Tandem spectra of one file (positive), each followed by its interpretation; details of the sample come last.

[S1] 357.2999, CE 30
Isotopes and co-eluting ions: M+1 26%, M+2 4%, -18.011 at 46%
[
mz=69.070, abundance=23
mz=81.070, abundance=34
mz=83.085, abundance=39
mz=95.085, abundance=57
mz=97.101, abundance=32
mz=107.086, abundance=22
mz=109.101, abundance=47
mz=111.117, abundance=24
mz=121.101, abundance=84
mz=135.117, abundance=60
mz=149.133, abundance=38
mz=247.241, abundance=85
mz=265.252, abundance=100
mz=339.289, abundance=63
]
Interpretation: C21H40O4, seen as [M+H]+: MG 18:1. Double-bond position and branching are not determined. Class: monoacylglycerol. Retention 3.5 min.
Peak formulas, by exact mass: 339.289: C21H39O3+ | 265.252: C18H33O+ | 247.241: C18H31+ | 149.133: C11H17+ | 135.117: C10H15+ | 121.101: C9H13+ | 111.117: C8H15+ | 109.101: C8H13+ | 107.086: C8H11+ | 97.101: C7H13+ | 95.085: C7H11+ | 83.085: C6H11+ | 81.070: C6H9+ | 69.070: C5H9+

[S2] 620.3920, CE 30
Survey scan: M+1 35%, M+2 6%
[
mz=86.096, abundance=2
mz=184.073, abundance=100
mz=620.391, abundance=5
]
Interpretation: Composition C31H59NO9P+; not identified further. Class: Glycerophospholipids. Estimated probability 0.96. Retention 3.4 min.
Peak formulas, by exact mass: 620.391: C31H59NO9P+ (precursor) | 184.073: C5H15NO4P+

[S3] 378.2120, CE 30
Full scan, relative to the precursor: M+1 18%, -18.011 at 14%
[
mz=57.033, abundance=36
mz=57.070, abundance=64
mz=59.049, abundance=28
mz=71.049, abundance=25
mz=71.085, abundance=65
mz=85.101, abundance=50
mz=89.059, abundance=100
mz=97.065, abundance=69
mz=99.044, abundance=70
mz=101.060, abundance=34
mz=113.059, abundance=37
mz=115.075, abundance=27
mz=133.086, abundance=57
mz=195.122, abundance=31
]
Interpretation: Tentative composition C17H32NO8+. Estimated probability 0.79. Retention 3.3 min.
Peak formulas, by exact mass: 195.122: C8H19O5+ | 133.086: C6H13O3+ | 115.075: C6H11O2+ | 113.059: C6H9O2+ | 101.060: C5H9O2+ | 99.044: C5H7O2+ | 97.065: C6H9O+ | 89.059: C4H9O2+ | 85.101: C6H13+ | 71.085: C5H11+ | 71.049: C4H7O+ | 59.049: C3H7O+ | 57.070: C4H9+ | 57.033: C3H5O+

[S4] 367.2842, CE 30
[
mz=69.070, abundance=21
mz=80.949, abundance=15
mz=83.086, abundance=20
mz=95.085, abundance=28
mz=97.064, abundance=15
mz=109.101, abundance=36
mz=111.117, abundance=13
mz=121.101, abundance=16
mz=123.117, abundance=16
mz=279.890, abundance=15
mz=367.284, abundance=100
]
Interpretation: Composition C22H39O4+; not identified further. Estimated probability 0.93. Retention 3.5 min.
Peak formulas, by exact mass: 367.284: C22H39O4+ (precursor) | 123.117: C9H15+ | 121.101: C9H13+ | 111.117: C8H15+ | 109.101: C8H13+ | 97.064: C6H9O+ | 95.085: C7H11+ | 83.086: C6H11+ | 69.070: C5H9+

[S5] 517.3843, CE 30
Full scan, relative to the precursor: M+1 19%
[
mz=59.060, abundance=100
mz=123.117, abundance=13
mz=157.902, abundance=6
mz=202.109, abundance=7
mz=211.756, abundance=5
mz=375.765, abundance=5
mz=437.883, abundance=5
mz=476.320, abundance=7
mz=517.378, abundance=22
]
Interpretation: Composition C27H53N2O7+; not identified further. Another ion of the same compound would help confirm this. Estimated probability 0.98. Retention 3.7 min.
Peak formulas, by exact mass: 517.378: C27H53N2O7+ (precursor) | 123.117: C9H15+ | 59.060: C2H7N2+

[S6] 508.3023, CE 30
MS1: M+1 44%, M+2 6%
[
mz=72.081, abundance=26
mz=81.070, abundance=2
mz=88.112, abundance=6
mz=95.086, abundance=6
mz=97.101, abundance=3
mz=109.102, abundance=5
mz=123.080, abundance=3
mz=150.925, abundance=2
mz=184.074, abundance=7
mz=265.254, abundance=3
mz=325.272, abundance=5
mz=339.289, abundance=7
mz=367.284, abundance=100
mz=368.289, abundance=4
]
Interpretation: Composition C24H47NO8P+; not identified further. Class: Glycerophospholipids. Estimated probability 1.00. Retention 3.4 min.
Peak formulas, by exact mass: 367.284: C22H39O4+ | 339.289: C21H39O3+ | 184.074: C5H15NO4P+ | 109.102: C8H13+ | 95.086: C7H11+ | 88.112: C5H14N+ | 72.081: C4H10N+

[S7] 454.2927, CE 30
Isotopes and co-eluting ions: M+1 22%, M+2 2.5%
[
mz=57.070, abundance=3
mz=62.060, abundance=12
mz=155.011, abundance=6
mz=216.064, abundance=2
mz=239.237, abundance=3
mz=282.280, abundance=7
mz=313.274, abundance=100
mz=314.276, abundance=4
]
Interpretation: LPE 16:0, C21H44NO7P, [M+H]+; lysophosphatidylethanolamine by its class-specific fragments. Branching and the place of the chain on the backbone are not determined. Retention 3.3 min.
Peak formulas, by exact mass: 313.274: C19H37O3+ | 155.011: C3H8O5P+ | 62.060: C2H8NO+

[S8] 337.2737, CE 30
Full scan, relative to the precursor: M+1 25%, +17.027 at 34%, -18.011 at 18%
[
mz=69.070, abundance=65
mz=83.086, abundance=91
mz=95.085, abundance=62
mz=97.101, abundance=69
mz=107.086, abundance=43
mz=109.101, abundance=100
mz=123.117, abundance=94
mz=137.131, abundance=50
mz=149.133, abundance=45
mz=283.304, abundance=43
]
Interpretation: Composition C21H37O3+; not identified further. Possibly formed in the source. Estimated probability 0.98. Retention 3.5 min.
Peak formulas, by exact mass: 149.133: C11H17+ | 137.131: C10H17+ | 123.117: C9H15+ | 109.101: C8H13+ | 107.086: C8H11+ | 97.101: C7H13+ | 95.085: C7H11+ | 83.086: C6H11+ | 69.070: C5H9+

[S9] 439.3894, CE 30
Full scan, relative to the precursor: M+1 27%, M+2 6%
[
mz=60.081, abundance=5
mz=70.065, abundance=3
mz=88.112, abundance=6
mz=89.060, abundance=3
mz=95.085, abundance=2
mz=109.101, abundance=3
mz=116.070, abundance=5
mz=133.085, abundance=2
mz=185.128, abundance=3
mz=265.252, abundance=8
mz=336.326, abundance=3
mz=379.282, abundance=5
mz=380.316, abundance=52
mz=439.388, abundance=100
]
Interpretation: Composition C26H51N2O3+; not identified further. Estimated probability 0.93. Retention 3.5 min.
Peak formulas, by exact mass: 439.388: C26H51N2O3+ (precursor) | 380.316: C23H42NO3+ | 336.326: C22H42NO+ | 265.252: C18H33O+ | 185.128: C9H17N2O2+ | 116.070: C5H10NO2+ | 109.101: C8H13+ | 95.085: C7H11+ | 88.112: C5H14N+ | 70.065: C4H8N+ | 60.081: C3H10N+

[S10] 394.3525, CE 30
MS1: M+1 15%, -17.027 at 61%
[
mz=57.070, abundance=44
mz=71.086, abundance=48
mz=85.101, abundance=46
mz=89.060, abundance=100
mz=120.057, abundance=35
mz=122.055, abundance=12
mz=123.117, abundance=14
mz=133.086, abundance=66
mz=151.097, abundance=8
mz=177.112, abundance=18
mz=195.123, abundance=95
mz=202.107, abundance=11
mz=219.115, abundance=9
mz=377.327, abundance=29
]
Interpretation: Ion C21H48NO5+, likely [M+NH4]+ of C21H44O5; structure open. Class: Organooxygen compounds. Estimated probability 0.97. Retention 3.3 min.
Peak formulas, by exact mass: 195.123: C8H19O5+ | 151.097: C6H15O4+ | 123.117: C9H15+ | 85.101: C6H13+ | 71.086: C5H11+ | 57.070: C4H9+
Ranked candidates for C21H44O5 [M+NH4]+: 2-[2-[2-(2-tridecoxyethoxy)ethoxy]ethoxy]ethanol, CCCCCCCCCCCCCOCCOCCOCCOCCO, p=0.30 | 2-[2-[2-[2-(11-methyldodecoxy)ethoxy]ethoxy]ethoxy]ethanol, CC(C)CCCCCCCCCCOCCOCCOCCOCCO, p=0.05 | something else, p=0.65

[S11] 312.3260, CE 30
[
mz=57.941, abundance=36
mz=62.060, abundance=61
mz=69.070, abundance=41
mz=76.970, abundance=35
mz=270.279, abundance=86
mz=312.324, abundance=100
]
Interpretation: Composition C20H42NO+; not identified further. Estimated probability 0.96. Retention 3.6 min.
Peak formulas, by exact mass: 312.324: C20H42NO+ (precursor) | 270.279: C17H36NO+ | 69.070: C5H9+ | 62.060: C2H8NO+

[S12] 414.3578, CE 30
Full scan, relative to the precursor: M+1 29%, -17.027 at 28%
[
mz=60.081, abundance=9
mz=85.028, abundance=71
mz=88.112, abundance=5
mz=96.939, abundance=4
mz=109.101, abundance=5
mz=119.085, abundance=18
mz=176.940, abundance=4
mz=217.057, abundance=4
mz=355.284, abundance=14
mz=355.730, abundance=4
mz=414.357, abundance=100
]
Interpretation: Fragments are those of a acylcarnitine. Mass fits CAR 17:0, C24H47NO4, as [M+H]+. Retention 3.3 min.
Peak formulas, by exact mass: 414.357: C24H48NO4+ (precursor) | 355.284: C21H39O4+ | 119.085: C9H11+ | 109.101: C8H13+ | 88.112: C5H14N+ | 85.028: C4H5O2+ | 60.081: C3H10N+

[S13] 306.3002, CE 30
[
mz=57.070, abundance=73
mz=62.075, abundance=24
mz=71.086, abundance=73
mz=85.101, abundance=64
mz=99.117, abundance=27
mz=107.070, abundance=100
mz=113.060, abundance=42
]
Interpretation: Ion C17H40NO3+, likely [M+NH4]+ of C17H36O3; structure open. Class: Organooxygen compounds. Estimated probability 0.91. Retention 3.5 min.
Peak formulas, by exact mass: 107.070: C4H11O3+ | 99.117: C7H15+ | 85.101: C6H13+ | 71.086: C5H11+ | 57.070: C4H9+
Ranked candidates for C17H36O3 [M+NH4]+: 2-[2-(11-methyldodecoxy)ethoxy]ethanol, CC(C)CCCCCCCCCCOCCOCCO, p=0.07 | 2-(2-tridecoxyethoxy)ethanol, CCCCCCCCCCCCCOCCOCCO, p=0.06 | something else, p=0.87

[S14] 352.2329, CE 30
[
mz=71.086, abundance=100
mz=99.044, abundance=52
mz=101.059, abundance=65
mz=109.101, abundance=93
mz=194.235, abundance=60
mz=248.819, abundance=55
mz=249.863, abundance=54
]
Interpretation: Composition C16H34NO7+; not identified further. Another ion of the same compound would help confirm this. Estimated probability 0.91. Retention 3.4 min.
Peak formulas, by exact mass: 109.101: C8H13+ | 101.059: C5H9O2+ | 99.044: C5H7O2+ | 71.086: C5H11+

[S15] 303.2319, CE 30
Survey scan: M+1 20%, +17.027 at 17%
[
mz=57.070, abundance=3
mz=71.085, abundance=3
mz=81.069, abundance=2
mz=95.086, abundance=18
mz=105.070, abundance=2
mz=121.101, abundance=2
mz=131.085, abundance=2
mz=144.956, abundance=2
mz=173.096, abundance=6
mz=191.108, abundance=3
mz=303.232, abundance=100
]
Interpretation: Composition C20H31O2+; not identified further. Estimated probability 0.98. Retention 3.8 min.
Peak formulas, by exact mass: 303.232: C20H31O2+ (precursor) | 173.096: C12H13O+ | 131.085: C10H11+ | 121.101: C9H13+ | 105.070: C8H9+ | 95.086: C7H11+ | 81.069: C6H9+ | 71.085: C5H11+ | 57.070: C4H9+

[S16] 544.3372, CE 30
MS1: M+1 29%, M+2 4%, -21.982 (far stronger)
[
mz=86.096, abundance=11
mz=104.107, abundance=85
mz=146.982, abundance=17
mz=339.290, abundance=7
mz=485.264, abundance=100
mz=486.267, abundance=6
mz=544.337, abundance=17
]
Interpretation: C26H52NO7P, seen as [M+Na]+: LPC 18:1. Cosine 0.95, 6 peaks. Retention 3.3 min.
Peak formulas, by exact mass: 544.337: C26H52NNaO7P+ (precursor) | 485.264: C23H43NaO7P+ | 339.290: C21H39O3+ | 146.982: C2H5NaO4P+ | 104.107: C5H14NO+ | 86.096: C5H12N+

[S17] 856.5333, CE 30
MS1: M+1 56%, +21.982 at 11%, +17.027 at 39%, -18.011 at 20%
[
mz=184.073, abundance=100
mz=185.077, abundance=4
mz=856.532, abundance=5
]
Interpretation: Unassigned. Retention 3.5 min.

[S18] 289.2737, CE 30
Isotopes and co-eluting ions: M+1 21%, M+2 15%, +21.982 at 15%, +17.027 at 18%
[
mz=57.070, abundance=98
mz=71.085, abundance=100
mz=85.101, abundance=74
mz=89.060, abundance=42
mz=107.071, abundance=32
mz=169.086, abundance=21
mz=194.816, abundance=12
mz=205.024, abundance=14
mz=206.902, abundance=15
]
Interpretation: Ion C17H37O3+, likely [M+H]+ of C17H36O3; structure open. Class: Organooxygen compounds. Estimated probability 0.97. Retention 3.4 min.
Peak formulas, by exact mass: 107.071: C4H11O3+ | 85.101: C6H13+ | 71.085: C5H11+ | 57.070: C4H9+
Ranked candidates for C17H36O3 [M+H]+: 2-(2-tridecoxyethoxy)ethanol, CCCCCCCCCCCCCOCCOCCO, p=0.27 | something else, p=0.73

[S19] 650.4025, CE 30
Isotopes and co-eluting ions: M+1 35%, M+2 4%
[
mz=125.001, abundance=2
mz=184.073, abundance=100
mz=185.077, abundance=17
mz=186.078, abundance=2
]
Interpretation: Composition C32H61NO10P+; not identified further. Class: Glycerophospholipids. Estimated probability 0.99. Retention 3.6 min.
Peak formulas, by exact mass: 184.073: C5H15NO4P+

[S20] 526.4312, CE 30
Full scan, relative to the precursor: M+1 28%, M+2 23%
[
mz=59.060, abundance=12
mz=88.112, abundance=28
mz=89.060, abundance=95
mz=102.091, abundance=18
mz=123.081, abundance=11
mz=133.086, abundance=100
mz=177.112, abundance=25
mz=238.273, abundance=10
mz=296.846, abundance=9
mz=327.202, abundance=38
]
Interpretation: Composition C27H60NO8+; not identified further. Class: Organooxygen compounds. Estimated probability 0.99. Retention 3.6 min.

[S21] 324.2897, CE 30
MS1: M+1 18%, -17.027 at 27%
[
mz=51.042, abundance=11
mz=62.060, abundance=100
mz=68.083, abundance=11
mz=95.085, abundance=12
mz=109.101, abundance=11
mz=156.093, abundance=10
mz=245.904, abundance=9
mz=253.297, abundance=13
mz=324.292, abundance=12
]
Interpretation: [M+H]+ of NAE 18:2, C20H37NO2 (rule-based lipid annotation). Double-bond position and branching are not determined. Retention 3.5 min.
Peak formulas, by exact mass: 324.292: C20H38NO2+ (precursor) | 109.101: C8H13+ | 95.085: C7H11+ | 62.060: C2H8NO+

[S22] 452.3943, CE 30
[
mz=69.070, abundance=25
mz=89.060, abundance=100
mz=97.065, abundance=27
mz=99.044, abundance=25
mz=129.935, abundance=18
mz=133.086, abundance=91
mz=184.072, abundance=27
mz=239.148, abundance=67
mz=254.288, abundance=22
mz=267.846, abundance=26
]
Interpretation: Ion C24H54NO6+, likely [M+NH4]+ of C24H50O6; structure open. Class: Organooxygen compounds. Estimated probability 0.92. Retention 3.5 min.
Peak formulas, by exact mass: 239.148: C10H23O6+ | 99.044: C5H7O2+ | 97.065: C6H9O+ | 69.070: C5H9+
Ranked candidates for C24H50O6 [M+NH4]+: CCCCCCCCCCCCCCOCCOCCOCCOCCOCCO, p=0.30 | CCCCCCCCCCCCC(C)OCCOCCOCCOCCOCCO (in silico), p=0.06 | CCCCCCCCCCCC(CC)OCCOCCOCCOCCOCCO (in silico), p=0.03 | something else, p=0.61

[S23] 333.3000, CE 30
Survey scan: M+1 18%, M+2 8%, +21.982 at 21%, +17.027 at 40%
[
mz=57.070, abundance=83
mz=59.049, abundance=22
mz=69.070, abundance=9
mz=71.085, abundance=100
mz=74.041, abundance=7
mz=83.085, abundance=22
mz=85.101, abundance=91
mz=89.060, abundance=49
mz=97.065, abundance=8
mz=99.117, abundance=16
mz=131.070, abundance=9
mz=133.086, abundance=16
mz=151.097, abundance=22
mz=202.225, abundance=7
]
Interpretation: Ion C19H41O4+, likely [M+H]+ of C19H40O4; structure open. Class: Organooxygen compounds. Estimated probability 0.95. Retention 3.5 min.
Peak formulas, by exact mass: 151.097: C6H15O4+ | 131.070: C6H11O3+ | 99.117: C7H15+ | 97.065: C6H9O+ | 85.101: C6H13+ | 83.085: C6H11+ | 71.085: C5H11+ | 69.070: C5H9+ | 59.049: C3H7O+ | 57.070: C4H9+
Ranked candidates for C19H40O4 [M+H]+: 2-[2-(2-tridecoxyethoxy)ethoxy]ethanol, CCCCCCCCCCCCCOCCOCCOCCO, p=0.38 | 2-[2-[2-(11-methyldodecoxy)ethoxy]ethoxy]ethanol, CC(C)CCCCCCCCCCOCCOCCOCCO, p=0.04 | something else, p=0.58

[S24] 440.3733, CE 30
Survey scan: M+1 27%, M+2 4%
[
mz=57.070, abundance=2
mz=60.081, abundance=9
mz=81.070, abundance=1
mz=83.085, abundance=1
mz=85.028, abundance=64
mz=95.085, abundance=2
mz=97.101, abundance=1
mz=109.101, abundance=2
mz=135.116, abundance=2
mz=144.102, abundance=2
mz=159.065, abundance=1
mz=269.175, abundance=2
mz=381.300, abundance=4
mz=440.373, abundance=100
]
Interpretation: CAR 19:1, C26H49NO4, [M+H]+; acylcarnitine by its class-specific fragments. Double-bond position and branching are not determined. Retention 3.7 min.
Peak formulas, by exact mass: 440.373: C26H50NO4+ (precursor) | 381.300: C23H41O4+ | 85.028: C4H5O2+ | 60.081: C3H10N+

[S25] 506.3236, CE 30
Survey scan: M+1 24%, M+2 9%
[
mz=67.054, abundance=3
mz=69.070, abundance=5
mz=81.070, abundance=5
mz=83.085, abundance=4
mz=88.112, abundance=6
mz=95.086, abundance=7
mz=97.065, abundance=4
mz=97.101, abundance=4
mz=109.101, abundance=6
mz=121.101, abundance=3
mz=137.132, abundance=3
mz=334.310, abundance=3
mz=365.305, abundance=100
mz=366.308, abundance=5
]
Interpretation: lysophosphatidylethanolamine; LPE 20:2; C25H48NO7P; [M+H]+. Retention 3.5 min.
Peak formulas, by exact mass: 365.305: C23H41O3+ | 109.101: C8H13+ | 95.086: C7H11+ | 88.112: C5H14N+ | 81.070: C6H9+ | 69.070: C5H9+

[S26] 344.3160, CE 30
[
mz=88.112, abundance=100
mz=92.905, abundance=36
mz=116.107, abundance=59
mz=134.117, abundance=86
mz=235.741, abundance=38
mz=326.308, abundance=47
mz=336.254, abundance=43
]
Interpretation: Composition C20H42NO3+; not identified further. Estimated probability 0.95. Retention 3.4 min.
Peak formulas, by exact mass: 134.117: C6H16NO2+ | 116.107: C6H14NO+ | 88.112: C5H14N+

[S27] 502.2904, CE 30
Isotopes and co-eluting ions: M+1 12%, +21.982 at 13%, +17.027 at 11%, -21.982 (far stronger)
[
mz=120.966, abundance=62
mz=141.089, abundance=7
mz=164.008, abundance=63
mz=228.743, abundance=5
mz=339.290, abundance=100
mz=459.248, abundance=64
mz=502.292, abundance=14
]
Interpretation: Ion C23H46NNaO7P+, likely [M+Na]+ of C23H46NO7P; structure open. Estimated probability 0.99. Retention 3.3 min.
Peak formulas, by exact mass: 502.292: C23H46NNaO7P+ (precursor) | 459.248: C21H41NaO7P+ | 339.290: C21H39O3+ | 164.008: C2H8NNaO4P+ | 141.089: C6H14NaO2+

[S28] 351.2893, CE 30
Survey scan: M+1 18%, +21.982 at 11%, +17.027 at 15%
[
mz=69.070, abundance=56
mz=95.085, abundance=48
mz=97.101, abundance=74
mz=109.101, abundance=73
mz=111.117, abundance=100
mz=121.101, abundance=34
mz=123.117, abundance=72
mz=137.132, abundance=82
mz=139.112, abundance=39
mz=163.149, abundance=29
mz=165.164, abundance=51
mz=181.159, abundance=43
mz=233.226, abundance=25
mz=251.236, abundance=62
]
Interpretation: Composition C22H39O3+; not identified further. Estimated probability 1.00. Retention 3.7 min.
Peak formulas, by exact mass: 251.236: C17H31O+ | 233.226: C17H29+ | 181.159: C12H21O+ | 165.164: C12H21+ | 139.112: C9H15O+ | 137.132: C10H17+ | 123.117: C9H15+ | 121.101: C9H13+ | 111.117: C8H15+ | 109.101: C8H13+ | 97.101: C7H13+ | 95.085: C7H11+ | 69.070: C5H9+

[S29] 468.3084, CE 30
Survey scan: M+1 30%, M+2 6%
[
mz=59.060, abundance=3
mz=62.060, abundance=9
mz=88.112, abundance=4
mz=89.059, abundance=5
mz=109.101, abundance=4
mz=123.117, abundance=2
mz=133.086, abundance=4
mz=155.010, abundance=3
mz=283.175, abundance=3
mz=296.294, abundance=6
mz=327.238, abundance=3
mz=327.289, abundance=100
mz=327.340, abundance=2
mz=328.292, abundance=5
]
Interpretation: Level 3: LPE 17:0 | C22H46NO7P | [M+H]+. The spectrum gives chain length, not branching or attachment site. Retention 3.6 min.
Peak formulas, by exact mass: 327.289: C20H39O3+ | 296.294: C19H38NO+ | 133.086: C6H13O3+ | 89.059: C4H9O2+ | 62.060: C2H8NO+

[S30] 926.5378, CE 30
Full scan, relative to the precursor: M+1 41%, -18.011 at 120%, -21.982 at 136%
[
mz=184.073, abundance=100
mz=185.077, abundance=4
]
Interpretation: Unassigned. Retention 3.6 min.

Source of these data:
Organism: Caenorhabditis elegans
Mass spectrometer: Thermo Orbitrap ID-X Tribrid
Study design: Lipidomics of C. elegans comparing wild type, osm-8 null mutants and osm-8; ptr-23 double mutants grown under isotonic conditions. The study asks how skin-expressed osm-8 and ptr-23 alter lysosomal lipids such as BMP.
Time: day 1 adult
Medium: NGM plates with OP50, 51 mM NaCl
Genotype: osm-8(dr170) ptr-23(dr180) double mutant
Material: whole worms (day 1 adults)
Method: positive mode lipidomics, C18
Study: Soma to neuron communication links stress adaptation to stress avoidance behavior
